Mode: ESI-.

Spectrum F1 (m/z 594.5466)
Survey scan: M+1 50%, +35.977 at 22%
[66.0613,5] [112.0190,1] [223.2073,3](C15H27O-) [225.2240,1] [236.2375,1](C16H30N-) [246.8476,1] [249.2225,2](C17H29O-) [252.2344,1]
[254.2483,8](C16H32NO-) [266.2484,2](C17H32NO-) [281.2852,11](C19H37O-) [284.2597,3](C17H34NO2-) [309.2809,4](C20H37O2-) [326.3074,4](C20H40NO2-) [327.2896,5](C20H39O3-) [334.3119,2](C22H40NO-)
[352.3222,18](C22H42NO2-) [368.3164,6](C22H42NO3-) [546.5261,10](C36H68NO2-) [547.5278,1] [562.5236,3] [564.5291,1] [576.5346,6](C37H70NO3-) [594.5474,100](C37H72NO4- precursor)
Call: The ion is C37H72NO4-. (p = 1.00). Retention 947 s. Energy setting: 30.

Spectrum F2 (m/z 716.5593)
[121.0296,4](C7H5O2-) [140.0116,2] [267.2340,2] [268.2359,1] [269.2480,11](C17H33O2-) [281.2486,100](C18H33O2-) [282.2520,49] [283.2550,19]
[433.2904,2] [434.3030,4] [450.3007,2] [451.3039,4] [452.3130,8] [594.5436,3] [716.5551,22](C40H79NO7P- precursor)
Call: Ion C40H79NO7P-, likely [M-H]- of C40H80NO7P; structure open. (p = 0.98). Retention 949 s. Energy setting: 30.

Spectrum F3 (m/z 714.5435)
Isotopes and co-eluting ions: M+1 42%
[140.0117,2] [196.0380,1] [267.2329,5](C17H31O2-) [281.2486,100](C18H33O2-) [282.2519,6] [432.2885,4] [450.2989,8](C22H45NO6P-) [714.5443,9](C40H77NO7P- precursor)
Call: The ion is C40H77NO7P-. (p = 1.00). Retention 950 s. Energy setting: 30.

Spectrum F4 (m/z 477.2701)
[52.9873,17] [59.0139,100](C2H3O2-) [66.9633,16] [73.0295,16](C3H5O2-) [97.0657,21](C6H9O-) [99.0453,22](C5H7O2-) [198.0039,17] [395.3898,22]
[447.2094,15]
Call: The ion is C23H41O10-. This ion alone may not settle the call. (p = 0.95). Retention 952 s. Energy setting: 30.

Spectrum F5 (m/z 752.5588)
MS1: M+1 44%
[140.0116,2] [196.0379,1] [291.2325,2] [305.2487,100](C20H33O2-) [306.2519,6] [446.3040,4](C23H45NO5P-) [464.3147,10](C23H47NO6P-) [752.5604,10](C43H79NO7P- precursor)
Call: Ion C43H79NO7P-, likely [M-H]- of C43H80NO7P; structure open. Class: Glycerophospholipids. (p = 0.99). Retention 957 s. Energy setting: 30.

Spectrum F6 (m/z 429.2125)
[59.0137,100](C2H3O2-) [73.0296,23](C3H5O2-) [87.0089,41](C3H3O3-) [143.0717,29](C7H11O3-) [181.9921,19] [348.0662,20] [369.2841,29]
Call: The ion is C21H33O9-. (p = 0.99). Retention 958 s. Energy setting: 30.

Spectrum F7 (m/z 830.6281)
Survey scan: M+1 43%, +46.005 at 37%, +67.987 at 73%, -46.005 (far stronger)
[89.0247,2] [101.0248,3] [119.0348,4](C4H7O4-) [168.0437,8](C4H11NO4P-) [281.2142,2] [281.2487,100](C18H33O2-) [282.2529,7] [292.2009,2]
[474.3351,4] [491.4211,2] [492.3474,8](C25H51NO6P-) [594.6754,2] [604.5668,7](C39H74NO3-) [605.5818,2] [618.0132,2] [622.5804,3]
[750.6197,2] [756.5901,17](C43H83NO7P-) [757.4470,2] [757.6211,46] [784.6299,6]
Call: The ion is C46H89NO9P-. (p = 1.00). Retention 967 s. Energy setting: 30.

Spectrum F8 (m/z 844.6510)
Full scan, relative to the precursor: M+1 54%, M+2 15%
[89.0243,43](C3H5O3-) [95.0137,2] [101.0244,47](C4H5O3-) [113.0243,26](C5H5O3-) [119.0350,44](C4H7O4-) [131.0352,5](C5H7O4-) [143.0348,6](C6H7O4-) [149.0454,5](C5H9O5-)
[161.0456,7](C6H9O5-) [179.0562,15](C6H11O6-) [225.2226,4] [254.2480,1] [266.2493,9](C17H32NO-) [281.2486,9](C18H33O2-) [294.2440,3] [309.3167,8](C21H41O-)
[325.3113,2] [337.3116,2] [355.3215,8](C22H43O3-) [380.3532,12](C24H46NO2-) [574.5566,1] [576.5740,1] [586.5558,1] [604.5679,90](C39H74NO3-)
[605.5722,11] [622.5781,48](C39H76NO4-) [623.5833,6] [784.6315,100](C45H86NO9-) [785.6359,17]
Call: Ion C47H90NO11-, likely [M+CH3COO]- of C45H87NO9; structure open. (p = 0.99). Retention 969 s. Energy setting: 30.

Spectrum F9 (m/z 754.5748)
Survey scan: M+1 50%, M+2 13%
[305.2487,100](C20H33O2-) [306.2520,7] [448.3198,4](C23H47NO5P-) [466.3305,11](C23H49NO6P-) [467.3333,1] [754.5763,12](C43H81NO7P- precursor)
Call: Ion C43H81NO7P-, likely [M-H]- of C43H82NO7P; structure open. Class: Glycerophospholipids. (p = 0.99). Retention 969 s. Energy setting: 30.

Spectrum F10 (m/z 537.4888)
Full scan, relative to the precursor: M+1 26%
[59.0138,100](C2H3O2-) [61.0386,15] [83.9940,14] [92.8701,14] [477.3243,19] [495.4778,97](C32H63O3-) [537.4905,82](C34H65O4- precursor)
Call: Ion C34H65O4-, likely [M-H]- of C34H66O4; structure open. (p = 0.95). Retention 971 s. Energy setting: 30.

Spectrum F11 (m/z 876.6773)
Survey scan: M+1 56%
[101.0242,36](C4H5O3-) [113.0245,22](C5H5O3-) [119.0349,43](C4H7O4-) [143.0352,5](C6H7O4-) [161.0456,7](C6H9O5-) [179.0561,18](C6H11O6-) [323.3288,4] [369.3374,12](C23H45O3-)
[412.3777,5] [421.1201,5] [424.3793,100](C26H50NO3-) [425.3815,12] [507.1269,4] [591.1507,4] [654.6068,20] [816.6575,64](C46H90NO10-)
[817.6660,12]
Call: Ion C48H94NO12-, likely [M+CH3COO]- of C46H91NO10; structure open. (p = 0.97). Retention 977 s. Energy setting: 30.

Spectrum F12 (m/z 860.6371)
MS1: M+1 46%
[90.0472,2] [168.0430,10](C4H11NO4P-) [224.0692,3] [228.2770,2] [267.2330,50](C17H31O2-) [268.2378,2] [281.2465,4] [283.2643,97](C18H35O2-)
[284.2686,6] [295.2642,100](C19H35O2-) [295.3067,4] [296.2686,7] [311.2953,54](C20H39O2-) [311.3389,3] [312.3008,2] [502.3328,2]
[508.3392,3] [520.3384,2] [648.9521,2] [705.3571,2] [778.6207,2] [786.6025,55](C44H85NO8P-) [787.6116,16] [815.2549,2]
Call: Level 3: PC 37:1 | C45H88NO8P | [M+CH3COO]-. Retention 988 s. Energy setting: 30.

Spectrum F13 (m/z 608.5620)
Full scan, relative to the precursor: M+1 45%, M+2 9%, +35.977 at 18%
[223.2066,4](C15H27O-) [225.2223,2](C15H29O-) [236.2383,2](C16H30N-) [249.2221,2](C17H29O-) [252.2329,2](C16H30NO-) [254.2488,8](C16H32NO-) [266.2491,2](C17H32NO-) [276.2327,1](C18H30NO-)
[284.2593,3](C17H34NO2-) [295.3005,11](C20H39O-) [323.2956,5](C21H39O2-) [325.3115,1](C21H41O2-) [340.3220,4](C21H42NO2-) [341.3056,7](C21H41O3-) [348.3270,2](C23H42NO-) [366.3375,16](C23H44NO2-)
[367.3416,1] [381.3247,1] [382.3324,7](C23H44NO3-) [384.3483,2](C23H46NO3-) [560.5415,10](C37H70NO2-) [561.5440,1] [576.5361,3](C37H70NO3-) [578.5521,1](C37H72NO3-)
[590.5522,5](C38H72NO3-) [591.5548,1] [608.5621,100](C38H74NO4- precursor)
Call: The ion is C38H74NO4-. (p = 1.00). Retention 992 s. Energy setting: 30.

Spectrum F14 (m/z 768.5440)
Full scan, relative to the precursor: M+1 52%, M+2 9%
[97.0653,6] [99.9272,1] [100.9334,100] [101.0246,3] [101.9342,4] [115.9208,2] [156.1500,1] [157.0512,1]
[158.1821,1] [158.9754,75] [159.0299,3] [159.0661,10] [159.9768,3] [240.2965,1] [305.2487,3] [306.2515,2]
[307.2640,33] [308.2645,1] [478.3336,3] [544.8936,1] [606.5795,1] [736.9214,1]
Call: Not annotated. Retention 993 s. Energy setting: 30.

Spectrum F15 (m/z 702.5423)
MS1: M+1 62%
[255.2328,100](C16H31O2-) [256.2365,4] [269.2487,3] [446.3069,5] [464.3152,9](C23H47NO6P-) [702.5373,8](C39H77NO7P- precursor)
Call: Ion C39H77NO7P-, likely [M-H]- of C39H78NO7P; structure open. Class: Glycerophospholipids. (p = 0.98). Retention 995 s. Energy setting: 30.

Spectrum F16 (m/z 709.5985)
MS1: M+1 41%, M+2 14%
[519.5134,2] [537.5250,6](C35H69O3-) [635.5598,2] [649.5781,24](C41H77O5-) [650.5800,3] [653.5740,2] [667.5890,100](C41H79O6-) [668.5919,16]
[709.5989,87](C43H81O7- precursor)
Call: The ion is C43H81O7-. (p = 0.98). Retention 998 s. Energy setting: 30.

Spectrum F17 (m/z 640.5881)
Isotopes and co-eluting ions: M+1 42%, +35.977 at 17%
[88.0402,2](C3H6NO2-) [94.9968,1] [241.2172,6](C15H29O2-) [253.2171,7](C16H29O2-) [265.2171,1] [266.2487,1](C17H32NO-) [270.2439,4](C16H32NO2-) [294.2438,1](C18H32NO2-)
[302.2695,2](C17H36NO3-) [309.3163,10](C21H41O-) [310.3199,1] [337.3106,2](C22H41O2-) [339.3261,1] [350.3422,1] [354.3374,7](C22H44NO2-) [355.3214,28](C22H43O3-)
[356.3251,2] [362.3425,1] [380.3531,3](C24H46NO2-) [383.3545,1] [396.3480,2](C24H46NO3-) [398.3638,18](C24H48NO3-) [399.3668,2] [410.3638,15](C25H48NO3-)
[411.3672,2] [574.5542,1] [604.5687,2](C39H74NO3-) [608.5630,1](C38H74NO4-) [610.5760,1] [622.5783,3](C39H76NO4-) [623.5823,1] [640.5884,100](C39H78NO5- precursor)
Call: The ion is C39H78NO5-. (p = 1.00). Retention 1006 s. Energy setting: 30.

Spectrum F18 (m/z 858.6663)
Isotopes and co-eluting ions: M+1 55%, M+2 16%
[95.0143,2] [101.0243,45](C4H5O3-) [113.0241,22](C5H5O3-) [119.0349,44](C4H7O4-) [131.0353,4](C5H7O4-) [143.0356,6](C6H7O4-) [149.0459,4](C5H9O5-) [156.8259,2]
[161.0455,8](C6H9O5-) [168.0209,2] [179.0561,17](C6H11O6-) [225.2228,5](C15H29O-) [266.2481,11](C17H32NO-) [276.2359,2] [281.2492,26](C18H33O2-) [282.2517,3]
[310.0847,2] [323.3340,8] [324.9522,2] [338.2010,2] [339.3260,11](C22H43O2-) [369.3384,7](C23H45O3-) [394.3703,9] [588.5696,2]
[618.5831,87](C40H76NO3-) [619.5882,15] [636.5939,53](C40H78NO4-) [637.5942,8] [798.4528,3] [798.6469,100](C46H88NO9-) [799.6524,20]
Call: Ion C48H92NO11-, likely [M+CH3COO]- of C46H89NO9; structure open. (p = 0.99). Retention 1006 s. Energy setting: 30.

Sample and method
Species: Caenorhabditis elegans
MS platform: Thermo Orbitrap ID-X Tribrid
Sample metadata: material: whole worms (day 1 adults); time: day 1 adult; method: negative mode lipidomics, C18; medium: NGM plates with OP50, 51 mM NaCl; genotype: osm-8(dr170) ptr-23(dr180) double mutant; chromatography: Reversed phase; Thermo Accucore Vanquish C18+ UHPLC (100 x 2.1mm, 1.5um)
Data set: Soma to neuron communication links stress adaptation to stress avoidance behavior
